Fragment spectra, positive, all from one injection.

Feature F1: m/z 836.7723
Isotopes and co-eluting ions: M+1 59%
strong (>30%): 95.0854 [C7H11+] 537.4867 [C34H65O4+] 563.5029 [C36H67O4+] 577.5184 [C37H69O4+]
medium (5-30%): 67.0542 [C5H7+] 69.0698 [C5H9+] 71.0854 [C5H11+] 81.0698 [C6H9+] 83.0854 [C6H11+] 549.4861 [C35H65O4+]
Interpretation: triacylglycerol; TG 49:1; C52H98O6; [M+NH4]+. Only the total of carbons and double bonds is known. Eluted at 607 s. CE 32.

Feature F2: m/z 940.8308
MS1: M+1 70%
strong (>30%): 67.0541 [C5H7+] 69.0698 [C5H9+] 81.0698 [C6H9+] 93.0698 [C7H9+] 95.0854 [C7H11+] 109.1010 [C8H13+] 641.5505 [C42H73O4+] 643.5662 [C42H75O4+] 923.8071 [C60H107O6+ (loss of NH3)] 940.8261 [C60H110NO6+ (precursor)]
Interpretation: [M+NH4]+ of TG 57:5, C60H106O6 (rule-based lipid annotation). Sum composition; the individual chains are not resolved. Eluted at 608 s. CE 32.

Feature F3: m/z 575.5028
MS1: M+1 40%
strong (>30%): 575.5029 [C37H67O4+ (precursor)]
medium (5-30%): 57.0700 [C4H9+] 67.0542 [C5H7+] 69.0698 [C5H9+] 71.0854 [C5H11+] 81.0698 [C6H9+] 83.0854 [C6H11+] 85.1011 [C6H13+] 95.0854 [C7H11+] 109.1010 [C8H13+]
Interpretation: Ion formula C37H67O4+; adduct and structure open. Eluted at 608 s. CE 32.

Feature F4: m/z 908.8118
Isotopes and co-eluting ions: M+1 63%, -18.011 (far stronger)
strong (>30%): 71.0854 [C5H11+] 563.5394 [C37H71O3+]
medium (5-30%): 67.0541 [C5H7+] 69.0698 [C5H9+] 81.0698 [C6H9+] 83.0854 [C6H11+] 85.1011 [C6H13+] 95.0854 [C7H11+] 311.2358 [C22H31O+] 609.5240 [C41H69O3+]
Interpretation: Likely formula C59H102O5 ([M+NH4]+, ion C59H106NO5+). Likely class: Glycerolipids. Eluted at 608 s. CE 32.

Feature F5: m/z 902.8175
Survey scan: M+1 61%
strong (>30%): 603.5339 [C39H71O4+]
medium (5-30%): 67.0537 [C5H7+] 69.0698 [C5H9+] 81.0698 [C6H9+] 83.0854 [C6H11+] 95.0854 [C7H11+] 109.1010 [C8H13+] 265.2521 [C18H33O+] 604.5380 902.8177 [C57H108NO6+ (precursor)]
Interpretation: triacylglycerol; TG 54:3; C57H104O6; [M+NH4]+. Sum composition; the individual chains are not resolved. Eluted at 608 s. CE 32.

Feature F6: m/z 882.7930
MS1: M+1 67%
strong (>30%): 71.0854 [C5H11+] 264.2683 [C18H34N+] 537.5229 [C35H69O3+]
medium (5-30%): 67.0542 [C5H7+] 81.0698 [C6H9+] 85.1010 [C6H13+] 95.0854 [C7H11+] 311.2363 [C22H31O+] 609.5240 [C41H69O3+] 625.5187 [C41H69O4+]
Interpretation: Ion formula C57H104NO5+; adduct and structure open. Likely class: Glycerolipids. Eluted at 609 s. CE 32.

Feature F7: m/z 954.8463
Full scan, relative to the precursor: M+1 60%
strong (>30%): 67.0542 [C5H7+] 69.0698 [C5H9+] 81.0698 [C6H9+] 95.0854 [C7H11+] 599.5031 [C39H67O4+] 627.5355 [C41H71O4+] 655.5659 [C43H75O4+] 657.5818 [C43H77O4+] 937.8212 [C61H109O6+ (loss of NH3)] 954.8464 [C61H112NO6+ (precursor)]
Interpretation: Lipid: TG 58:5 (C61H108O6, [M+NH4]+). Sum composition; the individual chains are not resolved. Eluted at 609 s. CE 32.

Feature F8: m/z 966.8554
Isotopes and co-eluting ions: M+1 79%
strong (>30%): 67.0542 [C5H7+] 69.0698 [C5H9+] 81.0698 [C6H9+] 83.0854 [C6H11+] 95.0854 [C7H11+] 617.5518 619.5662 [C40H75O4+] 667.5657 [C44H75O4+] 949.8206 [C62H109O6+ (loss of NH3)] 966.8447 [C62H112NO6+ (precursor)]
Interpretation: Ion formula C62H112NO6+; adduct and structure open. Likely class: Glycerolipids. Eluted at 610 s. CE 32.

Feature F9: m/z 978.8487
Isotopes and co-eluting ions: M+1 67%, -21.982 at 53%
strong (>30%): 633.5819 [C41H77O4+] 978.8486 [C63H112NO6+ (precursor)]
medium (5-30%): 69.0698 [C5H9+] 81.0698 [C6H9+] 83.0854 [C6H11+] 91.0541 [C7H7+] 95.0854 [C7H11+] 311.2365 [C22H31O+] 631.5666 [C41H75O4+] 961.8213 [C63H109O6+ (loss of NH3)]
Interpretation: triacylglycerol; TG 60:7; C63H108O6; [M+NH4]+. Eluted at 610 s. CE 32.

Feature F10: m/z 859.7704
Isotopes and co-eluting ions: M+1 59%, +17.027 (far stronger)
strong (>30%): 81.0698 [C6H9+] 95.0854 [C7H11+] 577.5186 [C37H69O4+] 603.5340 [C39H71O4+] 859.7750 [C55H103O6+ (precursor)]
medium (5-30%): 67.0541 [C5H7+] 69.0698 [C5H9+] 83.0854 [C6H11+] 109.1010 [C8H13+] 264.2683
Interpretation: Likely formula C55H102O6 ([M+H]+, ion C55H103O6+). Eluted at 611 s. CE 32.

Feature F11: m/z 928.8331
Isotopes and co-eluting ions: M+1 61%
strong (>30%): 67.0541 [C5H7+] 69.0698 [C5H9+] 81.0697 [C6H9+] 95.0854 [C7H11+] 601.5186 [C39H69O4+] 629.5499 [C41H73O4+] 631.5664 [C41H75O4+] 928.8340 [C59H110NO6+ (precursor)]
medium (5-30%): 109.1009 [C8H13+] 603.5335 [C39H71O4+]
Interpretation: [M+NH4]+ of TG 56:4, C59H106O6 (rule-based lipid annotation). Eluted at 611 s. CE 32.

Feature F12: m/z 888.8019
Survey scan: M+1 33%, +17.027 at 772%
strong (>30%): 67.0541 [C5H7+] 81.0698 [C6H9+] 95.0854 [C7H11+] 264.2683 [C18H34N+] 575.5028 [C37H67O4+] 589.5183 [C38H69O4+] 591.5338 [C38H71O4+] 601.5178 [C39H69O4+] 615.5352 [C40H71O4+] 870.8651
Interpretation: Ion formula C56H106NO6+; adduct and structure open. Likely class: Glycerolipids. Eluted at 612 s. CE 32.

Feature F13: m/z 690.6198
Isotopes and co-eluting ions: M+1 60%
strong (>30%): 369.3508 [C27H45+]
medium (5-30%): 81.0698 [C6H9+] 95.0853 [C7H11+] 109.1010 [C8H13+] 135.1164 [C10H15+] 147.1165 [C11H15+] 161.1320 [C12H17+] 175.1469 [C13H19+] 300.9882
weak (<5%): 149.1324 [C11H17+]
Interpretation: Lipid: CE 20:4 (C47H76O2, [M+NH4]+). Double-bond position and branching are not determined. Eluted at 612 s. CE 32.

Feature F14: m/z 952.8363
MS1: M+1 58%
strong (>30%): 607.5652 [C39H75O4+]
medium (5-30%): 67.0542 [C5H7+] 71.0854 [C5H11+] 81.0698 [C6H9+] 95.0854 [C7H11+] 311.2365 [C22H31O+] 605.5502 [C39H73O4+] 623.5035 [C41H67O4+] 679.5666 [C45H75O4+] 952.8323 [C61H110NO6+ (precursor)]
Interpretation: [M+NH4]+ of TG 58:6, C61H106O6 (rule-based lipid annotation). Only the total of carbons and double bonds is known. Eluted at 612 s. CE 32.

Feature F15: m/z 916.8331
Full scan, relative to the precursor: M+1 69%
strong (>30%): 603.5340 [C39H71O4+] 617.5505 [C40H73O4+] 619.5662 [C40H75O4+]
medium (5-30%): 67.0541 [C5H7+] 69.0698 [C5H9+] 81.0698 [C6H9+] 83.0854 [C6H11+] 95.0854 [C7H11+] 601.5186 [C39H69O4+] 916.8334 [C58H110NO6+ (precursor)]
Interpretation: Level 3: TG 55:3 | C58H106O6 | [M+NH4]+. Only the total of carbons and double bonds is known. Eluted at 613 s. CE 32.

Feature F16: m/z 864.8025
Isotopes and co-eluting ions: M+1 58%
strong (>30%): 95.0854 [C7H11+] 565.5184 [C36H69O4+] 577.5183 [C37H69O4+] 591.5340 [C38H71O4+]
medium (5-30%): 67.0542 [C5H7+] 69.0698 [C5H9+] 71.0854 [C5H11+] 81.0698 [C6H9+] 83.0854 [C6H11+] 109.1009 [C8H13+]
Interpretation: Level 3: TG 51:1 | C54H102O6 | [M+NH4]+. Sum composition; the individual chains are not resolved. Eluted at 614 s. CE 32.

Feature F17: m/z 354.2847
strong (>30%): 103.0752 [C5H11O2+]
medium (5-30%): 59.0492 [C3H7O+] 87.0439 [C4H7O2+] 175.1327 [C9H19O3+ (loss of C8H21NO3)] 354.2807 [C17H40NO6+ (precursor)]
weak (<5%): 55.0543 57.0700 109.1009 119.0700 163.1320
Interpretation: Likely formula C17H36O6 ([M+NH4]+, ion C17H40NO6+). Likely class: Organooxygen compounds. Eluted at 614 s. CE 32.
Structure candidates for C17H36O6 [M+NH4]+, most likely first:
42% CCCCOCCOCCOCOCCOCCOCCCC
58% none of these

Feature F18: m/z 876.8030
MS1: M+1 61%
strong (>30%): 577.5184 [C37H69O4+] 603.5339 [C39H71O4+]
medium (5-30%): 67.0540 [C5H7+] 69.0698 [C5H9+] 71.0854 [C5H11+] 81.0697 [C6H9+] 83.0854 [C6H11+] 95.0854 [C7H11+] 575.5023 [C37H67O4+] 579.5332 [C37H71O4+]
Interpretation: [M+NH4]+ of TG 52:2, C55H102O6 (rule-based lipid annotation). Sum composition; the individual chains are not resolved. Eluted at 615 s. CE 32.

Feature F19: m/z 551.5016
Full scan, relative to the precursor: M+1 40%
strong (>30%): 551.5020 [C35H67O4+ (precursor)]
medium (5-30%): 57.0700 [C4H9+] 67.0542 [C5H7+] 69.0697 [C5H9+] 71.0854 [C5H11+] 81.0698 [C6H9+] 83.0854 [C6H11+] 85.1011 [C6H13+] 95.0854 [C7H11+] 109.1010 [C8H13+]
Interpretation: Ion formula C35H67O4+; adduct and structure open. Likely class: Glycerolipids. Eluted at 615 s. CE 32.

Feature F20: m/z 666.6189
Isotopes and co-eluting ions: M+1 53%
strong (>30%): 369.3509 [C27H45+]
medium (5-30%): 81.0698 [C6H9+] 95.0854 [C7H11+] 109.1010 [C8H13+] 135.1164 [C10H15+] 147.1166 [C11H15+] 161.1321 [C12H17+] 175.1478 [C13H19+]
weak (<5%): 83.0854 [C6H11+] 121.1009
Interpretation: Lipid: CE 18:2 (C45H76O2, [M+NH4]+). The chain is known only by its carbons and double bonds. Eluted at 615 s. CE 32.

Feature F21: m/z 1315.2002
strong (>30%): 369.3509 [C27H45+]
medium (5-30%): 95.0855 [C7H11+] 109.1010 [C8H13+] 135.1168 [C10H15+] 147.1165 [C11H15+] 161.1322 [C12H17+]
weak (<5%): 121.1010 149.1321 175.1472 [C13H19+] 370.3543
Interpretation: [2M+NH4]+ of CE 18:2, C45H76O2. This ion alone may not settle the call. Eluted at 615 s. CE 32.

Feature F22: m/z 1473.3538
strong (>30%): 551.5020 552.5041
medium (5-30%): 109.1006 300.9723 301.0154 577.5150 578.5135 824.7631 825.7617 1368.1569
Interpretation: Not annotated. Eluted at 615 s. CE 32.

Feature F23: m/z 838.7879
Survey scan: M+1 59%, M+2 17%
strong (>30%): 551.5019 [C35H67O4+] 565.5184 [C36H69O4+]
medium (5-30%): 71.0854 [C5H11+] 81.0698 [C6H9+] 83.0854 [C6H11+] 85.1011 [C6H13+] 95.0854 [C7H11+] 109.1010 [C8H13+] 537.4871 [C34H65O4+] 579.5332 [C37H71O4+]
Interpretation: Level 3: TG 49:0 | C52H100O6 | [M+NH4]+. Eluted at 615 s. CE 32.

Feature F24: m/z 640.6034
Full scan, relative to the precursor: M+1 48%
strong (>30%): 369.3511 [C27H45+]
medium (5-30%): 81.0698 [C6H9+] 95.0854 [C7H11+] 109.1011 [C8H13+] 121.1012 135.1165 [C10H15+] 147.1167 [C11H15+] 149.1324 [C11H17+] 161.1321 [C12H17+]
weak (<5%): 83.0853 [C6H11+]
Interpretation: Fragments are those of a cholesteryl ester. Mass fits CE 16:1, C43H74O2, as [M+NH4]+. Eluted at 616 s. CE 32.

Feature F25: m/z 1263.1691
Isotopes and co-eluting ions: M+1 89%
strong (>30%): 369.3509 [C27H45+]
medium (5-30%): 95.0854 [C7H11+] 109.1010 [C8H13+] 135.1164 [C10H15+] 147.1167 [C11H15+] 161.1320 [C12H17+]
weak (<5%): 121.1008 149.1320 175.1476 [C13H19+] 370.3547
Interpretation: [2M+NH4]+ of CE 16:1, C43H74O2. This ion alone may not settle the call. Eluted at 616 s. CE 32.

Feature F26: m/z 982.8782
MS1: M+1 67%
strong (>30%): 69.0698 [C5H9+] 81.0698 [C6H9+] 95.0854 [C7H11+] 109.1009 [C8H13+] 599.5029 [C39H67O4+] 627.5352 [C41H71O4+] 683.5978 [C45H79O4+] 685.6132 [C45H81O4+] 965.8510 [C63H113O6+ (loss of NH3)] 982.8762 [C63H116NO6+ (precursor)]
Interpretation: Level 3: TG 60:5 | C63H112O6 | [M+NH4]+. Eluted at 616 s. CE 32.

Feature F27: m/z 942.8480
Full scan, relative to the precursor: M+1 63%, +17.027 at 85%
strong (>30%): 67.0542 [C5H7+] 69.0698 [C5H9+] 81.0698 [C6H9+] 83.0854 [C6H11+] 95.0854 [C7H11+] 601.5190 [C39H69O4+] 619.5667 [C40H75O4+] 643.5665 [C42H75O4+] 645.5819 [C42H77O4+] 942.8442 [C60H112NO6+ (precursor)]
Interpretation: triacylglycerol; TG 57:4; C60H108O6; [M+NH4]+. Sum composition; the individual chains are not resolved. Eluted at 616 s. CE 32.

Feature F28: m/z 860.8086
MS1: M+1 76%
strong (>30%): 69.0698 [C5H9+] 71.0854 [C5H11+] 83.0854 [C6H11+] 85.1011 [C6H13+] 561.5244 [C37H69O3+] 563.5397 [C37H71O3+] 587.5398 [C39H71O3+]
medium (5-30%): 81.0698 [C6H9+] 95.0854 [C7H11+] 97.1011 [C7H13+]
Interpretation: Likely formula C55H102O5 ([M+NH4]+, ion C55H106NO5+). Likely class: Glycerolipids. Eluted at 616 s. CE 32.

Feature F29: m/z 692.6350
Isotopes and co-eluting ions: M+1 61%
strong (>30%): 369.3509 [C27H45+]
medium (5-30%): 81.0698 [C6H9+] 95.0854 [C7H11+] 109.1010 [C8H13+] 135.1163 [C10H15+] 147.1166 [C11H15+] 149.1324 [C11H17+] 161.1320 [C12H17+] 175.1481 [C13H19+]
weak (<5%): 370.3547
Interpretation: [M+NH4]+ of CE 20:3, C47H78O2 (rule-based lipid annotation). The chain is known only by its carbons and double bonds. Eluted at 617 s. CE 32.

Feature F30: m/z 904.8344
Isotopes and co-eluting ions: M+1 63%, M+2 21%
strong (>30%): 577.5182 [C37H69O4+] 603.5341 [C39H71O4+] 605.5499 [C39H73O4+] 631.5664 [C41H75O4+]
medium (5-30%): 67.0541 [C5H7+] 69.0698 [C5H9+] 81.0698 [C6H9+] 83.0854 [C6H11+] 95.0854 [C7H11+] 904.8339 [C57H110NO6+ (precursor)]
Interpretation: [M+NH4]+ of TG 54:2, C57H106O6 (rule-based lipid annotation). Eluted at 617 s. CE 32.

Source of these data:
Organism: Mus musculus
MS platform: Thermo Q Exactive HF hybrid Orbitrap
Material: liver
Medium: standard chow diet
Project: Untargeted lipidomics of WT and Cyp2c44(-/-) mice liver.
